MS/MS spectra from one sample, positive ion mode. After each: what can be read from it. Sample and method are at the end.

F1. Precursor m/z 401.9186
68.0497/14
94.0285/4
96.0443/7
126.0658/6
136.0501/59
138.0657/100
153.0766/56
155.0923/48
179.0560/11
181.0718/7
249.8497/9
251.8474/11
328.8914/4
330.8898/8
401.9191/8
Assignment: Ion C11H10Br2N5O2+, likely [M+H]+ of C11H9Br2N5O2; structure open. Confidence 0.92. It comes off at 5.6 min.
Fragment ions: 68.0497 C4H6N+ | 94.0285 C5H4NO+ | 96.0443 C5H6NO+ | 126.0658 C5H8N3O+ | 136.0501 C6H6N3O+ | 138.0657 C6H8N3O+ | 153.0766 C6H9N4O+ | 179.0560 C7H7N4O2+ | 181.0718 C7H9N4O2+ | 249.8497 C5H2Br2NO+ | 328.8914 C10H7Br2N2O+ | 401.9191 precursor

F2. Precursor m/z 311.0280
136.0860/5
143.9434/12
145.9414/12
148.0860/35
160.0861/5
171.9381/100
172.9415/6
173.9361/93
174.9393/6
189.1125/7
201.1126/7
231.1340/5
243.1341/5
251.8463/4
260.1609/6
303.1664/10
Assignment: Unknown. It comes off at 5.9 min.

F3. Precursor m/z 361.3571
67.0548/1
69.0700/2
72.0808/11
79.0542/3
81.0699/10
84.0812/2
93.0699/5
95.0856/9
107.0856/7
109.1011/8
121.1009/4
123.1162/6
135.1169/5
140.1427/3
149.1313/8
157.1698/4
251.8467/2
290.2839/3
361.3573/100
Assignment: Ion C24H45N2+, likely [M+H]+ of C24H44N2; structure open. Confidence 0.91. It comes off at 7.4 min.
Fragment ions: 67.0548 C5H7+ | 69.0700 C5H9+ | 72.0808 C4H10N+ | 79.0542 C6H7+ | 81.0699 C6H9+ | 84.0812 C5H10N+ | 93.0699 C7H9+ | 95.0856 C7H11+ | 107.0856 C8H11+ | 109.1011 C8H13+ | 121.1009 C9H13+ | 123.1162 C9H15+ | 135.1169 C10H15+ | 140.1427 C9H18N+ | 157.1698 C9H21N2+ | 290.2839 C20H36N+ | 361.3573 precursor

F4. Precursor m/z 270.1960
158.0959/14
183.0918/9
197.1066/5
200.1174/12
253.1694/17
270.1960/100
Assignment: Ion C17H24N3+, likely [M+H]+ of C17H23N3; structure open. Confidence 0.92. It comes off at 7.7 min.
Fragment ions: 158.0959 C11H12N+ | 183.0918 C12H11N2+ | 197.1066 C13H13N2+ | 200.1174 C12H14N3+ | 253.1694 C17H21N2+ | 270.1960 precursor

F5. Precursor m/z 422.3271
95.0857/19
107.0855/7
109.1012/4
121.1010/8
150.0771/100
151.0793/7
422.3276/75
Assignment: Ion C26H40N5+, likely [M]+ of C26H40N5; structure open. Confidence 0.97. It comes off at 9.4 min.
Fragment ions: 95.0857 C7H11+ | 107.0855 C8H11+ | 109.1012 C8H13+ | 121.1010 C9H13+ | 150.0771 C6H8N5+ | 422.3276 precursor
Chance of each structure for C26H40N5 [M]+: CC(=CC[n+]1cn(C)c2ncnc(N)c21)CCC1(C)C(C)CCC2(C)C(C)=CCCC21: 0.17 | CC(=CCn1c[n+](C)c2ncnc(N)c21)CCC1(C)C2=CCCC(C)(C)C2CCC1C: 0.13 | CC(=CCn1c[n+](C)c2c(N)ncnc21)CCC1(C)C(C)CCC2(C)C(C)=CCCC21: 0.12 | agelasine D, C=C1CCC2C(C)(C)CCCC2(C)C1CCC(C)=CCn1c[n+](C)c2ncnc(N)c21: 0.07 | CC(=CC[N+]1=CN(C)c2nncc(N)c21)CCC1(C)C2=CCCC(C)(C)C2CCC1C: 0.07 | none of these: 0.44

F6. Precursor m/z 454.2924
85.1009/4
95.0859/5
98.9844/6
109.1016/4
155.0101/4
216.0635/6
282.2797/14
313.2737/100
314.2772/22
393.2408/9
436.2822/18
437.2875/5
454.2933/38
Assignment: lysophosphatidylethanolamine; LPE 16:0; C21H44NO7P; [M+H]+. It comes off at 9.8 min.
Fragment ions: 85.1009 C6H13+ | 95.0859 C7H11+ | 98.9844 H4O4P+ | 109.1016 C8H13+ | 155.0101 C3H8O5P+ | 216.0635 C5H15NO6P+ | 282.2797 C18H36NO+ | 313.2737 C19H37O3+ | 393.2408 C19H38O6P+ | 436.2822 C21H43NO6P+ | 454.2933 precursor

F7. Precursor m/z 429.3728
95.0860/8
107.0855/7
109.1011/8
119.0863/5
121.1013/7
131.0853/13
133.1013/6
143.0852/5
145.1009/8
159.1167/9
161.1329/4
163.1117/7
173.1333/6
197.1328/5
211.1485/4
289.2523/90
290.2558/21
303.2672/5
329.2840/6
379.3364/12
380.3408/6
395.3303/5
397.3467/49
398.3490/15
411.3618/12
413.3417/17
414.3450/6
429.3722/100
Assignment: The ion is C29H49O2+. Confidence 1.00. It comes off at 14.5 min.
Fragment ions: 95.0860 C7H11+ | 107.0855 C8H11+ | 109.1011 C8H13+ | 119.0863 C9H11+ | 121.1013 C9H13+ | 131.0853 C10H11+ | 133.1013 C10H13+ | 143.0852 C11H11+ | 145.1009 C11H13+ | 159.1167 C12H15+ | 161.1329 C12H17+ | 163.1117 C11H15O+ | 173.1333 C13H17+ | 197.1328 C15H17+ | 211.1485 C16H19+ | 289.2523 C20H33O+ | 303.2672 C21H35O+ | 329.2840 C23H37O+ | 379.3364 C28H43+ | 395.3303 C28H43O+ | 397.3467 C28H45O+ | 411.3618 C29H47O+ | 413.3417 C28H45O2+ | 429.3722 precursor

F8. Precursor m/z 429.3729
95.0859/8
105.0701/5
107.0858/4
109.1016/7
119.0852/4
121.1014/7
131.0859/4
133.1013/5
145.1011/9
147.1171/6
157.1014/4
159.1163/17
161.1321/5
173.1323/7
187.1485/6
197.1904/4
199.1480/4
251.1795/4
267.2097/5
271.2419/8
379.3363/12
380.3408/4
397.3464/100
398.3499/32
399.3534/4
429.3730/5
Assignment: The ion is C29H49O2+. Confidence 0.99. It comes off at 15.1 min.
Fragment ions: 95.0859 C7H11+ | 105.0701 C8H9+ | 107.0858 C8H11+ | 109.1016 C8H13+ | 119.0852 C9H11+ | 121.1014 C9H13+ | 131.0859 C10H11+ | 133.1013 C10H13+ | 145.1011 C11H13+ | 147.1171 C11H15+ | 157.1014 C12H13+ | 159.1163 C12H15+ | 161.1321 C12H17+ | 173.1323 C13H17+ | 187.1485 C14H19+ | 197.1904 C13H25O+ | 199.1480 C15H19+ | 271.2419 C20H31+ | 379.3363 C28H43+ | 397.3464 C28H45O+ | 429.3730 precursor

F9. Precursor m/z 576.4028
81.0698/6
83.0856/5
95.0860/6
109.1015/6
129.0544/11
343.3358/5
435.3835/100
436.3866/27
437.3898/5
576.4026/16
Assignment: The ion is C30H59NO7P+. Likely class: Glycerophospholipids. Confidence 0.97. It comes off at 15.1 min.
Fragment ions: 81.0698 C6H9+ | 83.0856 C6H11+ | 95.0860 C7H11+ | 109.1015 C8H13+ | 129.0544 C6H9O3+ | 343.3358 C25H43+ | 435.3835 C28H51O3+ | 576.4026 precursor

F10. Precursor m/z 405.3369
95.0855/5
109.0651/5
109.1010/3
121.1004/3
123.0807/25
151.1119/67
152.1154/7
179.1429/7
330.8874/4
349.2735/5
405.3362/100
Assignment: Formula only (level 4): ion C26H45O3+; adduct uncertain. It comes off at 17.0 min.
Fragment ions: 95.0855 C7H11+ | 109.0651 C7H9O+ | 109.1010 C8H13+ | 121.1004 C9H13+ | 123.0807 C8H11O+ | 151.1119 C10H15O+ | 179.1429 C12H19O+ | 349.2735 C22H37O3+ | 405.3362 precursor

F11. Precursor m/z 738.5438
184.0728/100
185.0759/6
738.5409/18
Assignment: Ion C42H77NO7P+, likely [M+H]+ of C42H76NO7P; structure open. Likely class: Glycerophospholipids. Confidence 0.97. It comes off at 17.6 min.
Fragment ions: 184.0728 C5H15NO4P+ | 738.5409 precursor

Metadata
Sample origin: Agelas (sponge)
Study design: Marine sponges of many genera from several tropical locations were profiled by LC-MS/MS to study bromotyrosine alkaloids and their link to the microbiome. The design is observational, comparing sponge genera, with technical replicate injections per specimen.
Preparation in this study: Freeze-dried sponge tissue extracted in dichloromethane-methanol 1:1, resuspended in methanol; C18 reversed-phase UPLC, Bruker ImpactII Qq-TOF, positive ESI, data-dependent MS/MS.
Material: frozen sponge tissue
Setting: Solomon Islands
Extract: dichloromethane-methanol (1:1)
Method: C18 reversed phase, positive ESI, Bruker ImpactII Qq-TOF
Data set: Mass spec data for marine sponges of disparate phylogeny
